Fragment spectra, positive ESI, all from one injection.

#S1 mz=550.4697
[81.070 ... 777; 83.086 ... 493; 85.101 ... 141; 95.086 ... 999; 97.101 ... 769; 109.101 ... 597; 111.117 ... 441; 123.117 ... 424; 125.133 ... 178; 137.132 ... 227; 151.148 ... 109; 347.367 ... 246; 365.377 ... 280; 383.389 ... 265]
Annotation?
C30H64NO7+; most likely C30H60O7 as [M+NH4]+. No structure assigned. Class: Fatty Acyls. RT 8.5 min.

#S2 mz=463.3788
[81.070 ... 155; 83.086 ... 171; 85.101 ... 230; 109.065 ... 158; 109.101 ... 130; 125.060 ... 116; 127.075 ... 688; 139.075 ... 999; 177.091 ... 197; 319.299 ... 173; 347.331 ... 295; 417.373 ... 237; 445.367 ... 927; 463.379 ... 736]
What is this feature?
Fragments: 445.367 C29H49O3+, 139.075 C8H11O2+. Composition C29H51O4+; not identified further. RT 9.4 min.

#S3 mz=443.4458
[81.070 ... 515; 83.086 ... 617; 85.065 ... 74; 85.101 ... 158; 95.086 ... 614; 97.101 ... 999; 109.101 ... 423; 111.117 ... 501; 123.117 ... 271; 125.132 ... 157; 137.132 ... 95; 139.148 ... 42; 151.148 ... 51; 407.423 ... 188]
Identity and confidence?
Fragment formulas: 97.101 C7H13+, 83.086 C6H11+. C28H59O3+; most likely C28H58O3 as [M+H]+. No structure assigned. RT 7.2 min.
Possible structures for C28H58O3 [M+H]+ (probability): 17% octacosane-1,10,28-triol, OCCCCCCCCCCCCCCCCCCC(O)CCCCCCCCCO; 6% octacosane-1,3,27-triol, CC(O)CCCCCCCCCCCCCCCCCCCCCCCC(O)CCO; 77% none of these

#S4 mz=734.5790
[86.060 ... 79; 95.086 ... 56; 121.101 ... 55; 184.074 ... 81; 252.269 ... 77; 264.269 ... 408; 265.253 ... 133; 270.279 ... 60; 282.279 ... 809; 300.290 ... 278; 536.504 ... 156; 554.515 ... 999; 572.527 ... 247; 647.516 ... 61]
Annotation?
Fragment formulas: 554.515 C34H68NO4+, 282.279 C18H36NO+, 264.269 C18H34N+. C40H80NO10+; most likely C40H79NO10 as [M+H]+. No structure assigned. Class: Sphingolipids. RT 9.3 min.

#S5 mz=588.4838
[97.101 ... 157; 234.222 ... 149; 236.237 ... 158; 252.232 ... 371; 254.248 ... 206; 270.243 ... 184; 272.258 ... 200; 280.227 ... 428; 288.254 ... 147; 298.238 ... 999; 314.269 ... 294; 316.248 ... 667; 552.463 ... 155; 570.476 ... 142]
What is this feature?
C33H66NO7+; most likely C33H65NO7 as [M+H]+. No structure assigned. RT 9.6 min.

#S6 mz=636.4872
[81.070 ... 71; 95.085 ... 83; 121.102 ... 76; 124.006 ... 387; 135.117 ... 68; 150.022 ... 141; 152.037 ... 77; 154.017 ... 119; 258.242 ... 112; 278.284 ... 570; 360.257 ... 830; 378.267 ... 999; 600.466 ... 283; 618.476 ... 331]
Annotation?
Peaks explained: 378.267 C19H40NO4S+, 360.257 C19H38NO3S+, 278.284 C19H36N+. C34H70NO7S+; most likely C34H69NO7S as [M+H]+. No structure assigned. RT 9.7 min.

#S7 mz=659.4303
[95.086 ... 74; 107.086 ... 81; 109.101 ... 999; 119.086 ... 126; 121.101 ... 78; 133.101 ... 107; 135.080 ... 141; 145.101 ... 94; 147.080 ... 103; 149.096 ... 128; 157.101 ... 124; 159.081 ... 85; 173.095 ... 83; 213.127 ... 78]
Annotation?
Assigned ions: 149.096 C10H13O+, 135.080 C9H11O+, 119.086 C9H11+, 109.101 C8H13+. Tentative: Fucoxanthin (C42H58O6, [M+H]+), CC(=O)OC1CC(C)(C)C(=C=CC(C)=CC=CC(C)=CC=CC=C(C)C=CC=C(C)C(=O)CC23OC2(C)CC(O)CC3(C)C)C(C)(O)C1, or a close isomer. (Lipids and lipid-like molecules / Prenol lipids). RT 7.9 min.

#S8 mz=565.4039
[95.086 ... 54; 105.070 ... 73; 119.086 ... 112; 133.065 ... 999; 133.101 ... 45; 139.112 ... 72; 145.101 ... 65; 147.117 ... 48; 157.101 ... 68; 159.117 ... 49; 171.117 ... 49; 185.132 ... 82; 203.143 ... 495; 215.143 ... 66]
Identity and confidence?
Canthaxanthin (Euglenanone), C40H52O2, [M+H]+, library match (level 2). SMILES CC(C=CC=C(C)C=CC1=C(C)C(=O)CCC1(C)C)=CC=CC=C(C)C=CC=C(C)C=CC1=C(C)C(=O)CCC1(C)C. RT 9.9 min.

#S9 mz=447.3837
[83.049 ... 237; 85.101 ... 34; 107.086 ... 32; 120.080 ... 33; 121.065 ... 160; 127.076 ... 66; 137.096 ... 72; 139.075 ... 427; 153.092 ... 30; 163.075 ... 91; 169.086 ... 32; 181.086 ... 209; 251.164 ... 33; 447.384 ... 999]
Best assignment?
Composition C29H51O3+; not identified further. RT 10.0 min.

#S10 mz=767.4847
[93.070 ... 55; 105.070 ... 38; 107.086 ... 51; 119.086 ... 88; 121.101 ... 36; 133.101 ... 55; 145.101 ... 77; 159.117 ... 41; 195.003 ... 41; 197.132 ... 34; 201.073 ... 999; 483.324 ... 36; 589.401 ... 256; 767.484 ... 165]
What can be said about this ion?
Assigned ions: 589.401 C40H54NaO2+, 201.073 C7H14NaO5+. C47H68NaO7+; most likely C47H68O7 as [M+Na]+. No structure assigned. Class: Prenol lipids. RT 7.5 min.

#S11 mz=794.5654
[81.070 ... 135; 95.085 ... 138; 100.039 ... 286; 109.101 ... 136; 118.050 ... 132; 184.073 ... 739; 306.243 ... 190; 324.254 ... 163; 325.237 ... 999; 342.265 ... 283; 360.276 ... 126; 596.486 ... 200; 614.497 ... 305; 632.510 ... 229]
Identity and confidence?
Level 4: C45H81NO8P+. RT 8.2 min.

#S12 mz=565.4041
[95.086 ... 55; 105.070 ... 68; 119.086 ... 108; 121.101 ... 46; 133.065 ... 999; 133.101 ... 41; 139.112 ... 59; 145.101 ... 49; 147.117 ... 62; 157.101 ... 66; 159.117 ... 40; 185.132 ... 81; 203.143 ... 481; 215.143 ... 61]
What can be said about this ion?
Fragments: 203.143 C14H19O+, 133.065 C9H9O+. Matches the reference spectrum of Canthaxanthin (Euglenanone). Formula C40H52O2, ion [M+H]+, structure CC(C=CC=C(C)C=CC1=C(C)C(=O)CCC1(C)C)=CC=CC=C(C)C=CC=C(C)C=CC1=C(C)C(=O)CCC1(C)C. RT 10.0 min.

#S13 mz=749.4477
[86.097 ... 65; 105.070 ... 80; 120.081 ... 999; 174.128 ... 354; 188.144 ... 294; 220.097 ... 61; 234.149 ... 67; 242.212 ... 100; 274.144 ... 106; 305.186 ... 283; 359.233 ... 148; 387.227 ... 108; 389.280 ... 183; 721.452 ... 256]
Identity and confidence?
C42H61N4O8+; most likely C42H60N4O8 as [M+H]+. No structure assigned. Class: Peptidomimetics. RT 7.1 min.

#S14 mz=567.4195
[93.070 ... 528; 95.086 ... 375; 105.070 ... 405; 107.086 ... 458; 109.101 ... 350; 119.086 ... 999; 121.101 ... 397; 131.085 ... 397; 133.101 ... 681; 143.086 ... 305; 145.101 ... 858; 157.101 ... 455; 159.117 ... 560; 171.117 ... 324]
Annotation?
C40H55O2+; most likely C40H54O2 as [M+H]+. No structure assigned. RT 7.7 min.
Possible structures for C40H54O2 [M+H]+ (probability): 11% Diatoxanthin, CC(C#CC1=C(C)CC(O)CC1(C)C)=CC=CC(C)=CC=CC=C(C)C=CC=C(C)C=CC1=C(C)CC(O)CC1(C)C; 89% none of these

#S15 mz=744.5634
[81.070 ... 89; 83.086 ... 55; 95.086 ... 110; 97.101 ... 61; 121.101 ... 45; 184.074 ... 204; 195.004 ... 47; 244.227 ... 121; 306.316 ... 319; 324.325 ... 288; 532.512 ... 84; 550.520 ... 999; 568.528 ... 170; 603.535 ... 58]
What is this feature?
Fragments: 550.520 C35H68NO3+, 306.316 C21H40N+. C41H78NO10+; most likely C41H77NO10 as [M+H]+. No structure assigned. RT 9.5 min.
Possible structures for C41H77NO10 [M+H]+ (probability): 50% CCCCCCCCCCCCC(O)C(=O)NC(COC1OC(C(=O)O)C(O)C(O)C1O)C(O)CCCCCCCCCC1CC1CCCCCC; 50% none of these

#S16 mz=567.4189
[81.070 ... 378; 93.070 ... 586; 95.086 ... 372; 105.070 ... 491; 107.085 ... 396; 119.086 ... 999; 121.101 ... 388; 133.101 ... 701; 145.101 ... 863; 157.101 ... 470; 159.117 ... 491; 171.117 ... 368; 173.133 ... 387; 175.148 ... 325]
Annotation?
Fragments: 145.101 C11H13+, 133.101 C10H13+, 119.086 C9H11+, 93.070 C7H9+. Composition C40H55O2+; not identified further. Class: Prenol lipids. RT 7.4 min.

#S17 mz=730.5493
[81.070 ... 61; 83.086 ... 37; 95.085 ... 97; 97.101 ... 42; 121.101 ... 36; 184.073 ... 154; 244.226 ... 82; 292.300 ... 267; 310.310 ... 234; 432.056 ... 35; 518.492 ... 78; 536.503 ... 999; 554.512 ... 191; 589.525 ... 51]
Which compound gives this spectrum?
Assigned ions: 536.503 C34H66NO3+, 518.492 C34H64NO2+, 310.310 C20H40NO+, 292.300 C20H38N+, 244.226 C14H30NO2+, 95.085 C7H11+. Composition C40H76NO10+; not identified further. RT 8.9 min.

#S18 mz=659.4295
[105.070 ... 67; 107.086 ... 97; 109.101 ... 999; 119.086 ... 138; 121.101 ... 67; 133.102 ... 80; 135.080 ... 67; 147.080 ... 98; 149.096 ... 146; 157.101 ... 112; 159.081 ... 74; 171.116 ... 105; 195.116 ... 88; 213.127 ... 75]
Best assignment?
[M+H]+ of Fucoxanthin (C42H58O6); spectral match. CC(=O)OC1CC(C)(C)C(=C=CC(C)=CC=CC(C)=CC=CC=C(C)C=CC=C(C)C(=O)CC23OC2(C)CC(O)CC3(C)C)C(C)(O)C1. RT 7.8 min.

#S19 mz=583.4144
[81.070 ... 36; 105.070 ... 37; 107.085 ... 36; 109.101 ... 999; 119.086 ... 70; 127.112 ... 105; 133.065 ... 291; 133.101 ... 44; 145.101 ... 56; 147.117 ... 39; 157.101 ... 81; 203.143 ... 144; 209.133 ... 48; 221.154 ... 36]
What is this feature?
Composition C40H55O3+; not identified further. Class: Prenol lipids. RT 9.0 min.

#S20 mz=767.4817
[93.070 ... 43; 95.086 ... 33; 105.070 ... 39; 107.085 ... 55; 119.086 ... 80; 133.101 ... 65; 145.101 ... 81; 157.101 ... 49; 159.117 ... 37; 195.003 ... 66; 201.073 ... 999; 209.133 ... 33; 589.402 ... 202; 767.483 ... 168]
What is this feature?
Peaks explained: 589.402 C40H54NaO2+, 201.073 C7H14NaO5+. C47H68NaO7+; most likely C47H68O7 as [M+Na]+. No structure assigned. Class: Prenol lipids. RT 7.5 min.

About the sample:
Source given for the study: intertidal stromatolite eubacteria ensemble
Acquired on: Q Exactive
Preparation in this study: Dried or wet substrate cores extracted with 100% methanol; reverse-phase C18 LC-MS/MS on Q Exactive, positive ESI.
Extract: methanol (100%)
Time: day 2
Core depth: top
Setting: Middle of pool
Method: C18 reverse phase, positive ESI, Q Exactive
Material: stromatolite substrate core
Study: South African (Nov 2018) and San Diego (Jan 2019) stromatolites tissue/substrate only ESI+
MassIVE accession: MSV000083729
